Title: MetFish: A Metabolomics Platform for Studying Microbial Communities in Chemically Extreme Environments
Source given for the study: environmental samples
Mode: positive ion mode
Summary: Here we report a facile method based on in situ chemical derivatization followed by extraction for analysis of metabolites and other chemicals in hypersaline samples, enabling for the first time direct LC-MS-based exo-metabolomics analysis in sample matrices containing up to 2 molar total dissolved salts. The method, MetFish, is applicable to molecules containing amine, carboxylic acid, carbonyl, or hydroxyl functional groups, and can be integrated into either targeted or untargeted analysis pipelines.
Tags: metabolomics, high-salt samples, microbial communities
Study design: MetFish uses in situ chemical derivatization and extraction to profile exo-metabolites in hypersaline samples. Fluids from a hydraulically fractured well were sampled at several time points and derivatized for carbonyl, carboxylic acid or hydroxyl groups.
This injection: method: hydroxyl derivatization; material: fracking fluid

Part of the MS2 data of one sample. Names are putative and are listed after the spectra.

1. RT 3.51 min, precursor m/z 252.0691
(252.070, 100) C12H14NO3S+ precursor
(237.046, 70) C11H11NO3S+•
(161.998, 10)
(238.049, 5)
(163.977, 5)
(171.105, 3)
(98.985, 2)
(176.985, 2)
(59.050, 2)
(107.951, 2)
(151.977, 1)
2. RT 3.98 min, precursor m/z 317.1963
(97.066, 100) C6H9O+
(141.091, 97) C8H13O2+
(71.050, 22) C4H7O+
(159.102, 8) C8H15O3+
(123.081, 6) C8H11O+
(95.086, 6) C7H11+
(142.095, 5)
(230.025, 2)
(272.035, 2)
(98.069, 2)
3. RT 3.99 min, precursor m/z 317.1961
(97.066, 100) C6H9O+
(141.091, 94) C8H13O2+
(71.050, 22) C4H7O+
(123.081, 7) C8H11O+
(159.102, 6) C8H15O3+
(95.086, 6) C7H11+
(142.095, 3)
(98.069, 3)
4. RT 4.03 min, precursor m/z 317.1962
(97.066, 100) C6H9O+
(141.091, 98) C8H13O2+
(71.050, 19) C4H7O+
(159.102, 7) C8H15O3+
(95.086, 5) C7H11+
(123.081, 5) C8H11O+
(98.069, 4)
(142.095, 3)
5. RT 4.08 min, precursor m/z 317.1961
(97.066, 100) C6H9O+
(141.091, 96) C8H13O2+
(71.050, 22) C4H7O+
(159.102, 8) C8H15O3+
(95.086, 5) C7H11+
(123.081, 5) C8H11O+
(142.095, 4)
(98.069, 3)
6. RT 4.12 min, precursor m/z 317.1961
(97.066, 100) C6H9O+
(141.092, 97) C8H13O2+
(71.050, 18) C4H7O+
(159.102, 6) C8H15O3+
(123.081, 5) C8H11O+
(142.095, 4)
(95.086, 4) C7H11+
(98.069, 3)
7. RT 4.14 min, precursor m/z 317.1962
(97.066, 100) C6H9O+
(141.091, 99) C8H13O2+
(71.050, 15) C4H7O+
(159.102, 7) C8H15O3+
(123.081, 5) C8H11O+
(142.095, 5)
(95.086, 4) C7H11+
(98.069, 4)
8. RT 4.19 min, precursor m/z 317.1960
(97.066, 100) C6H9O+
(141.092, 94) C8H13O2+
(71.050, 12) C4H7O+
(159.102, 8) C8H15O3+
(142.095, 5)
(123.081, 4) C8H11O+
(95.086, 4)
(98.069, 3)

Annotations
1 (252.0691): C12H14NO3S+; most likely C12H13NO3S as [M+H]+. No structure assigned. Likely class: Naphthalenes.
Possible structures for C12H13NO3S [M+H]+ (probability): Dansyl acid, CN(C)c1cccc2c(S(=O)(=O)O)cccc12 (0.50); 5-(dimethylamino)-2-naphthalenesulfonic acid, CN(C)c1cccc2cc(S(=O)(=O)O)ccc12 (0.04); something else (0.46)
2 (317.1963): Ion formula probably C16H29O6+.
3 (317.1961): Ion formula probably C16H29O6+.
4 (317.1962): Ion formula probably C16H29O6+.
5 (317.1961): Ion formula probably C16H29O6+.
6 (317.1961): Ion formula probably C16H29O6+.
7 (317.1962): Ion formula probably C16H29O6+.
8 (317.1960): Ion formula probably C16H29O6+.
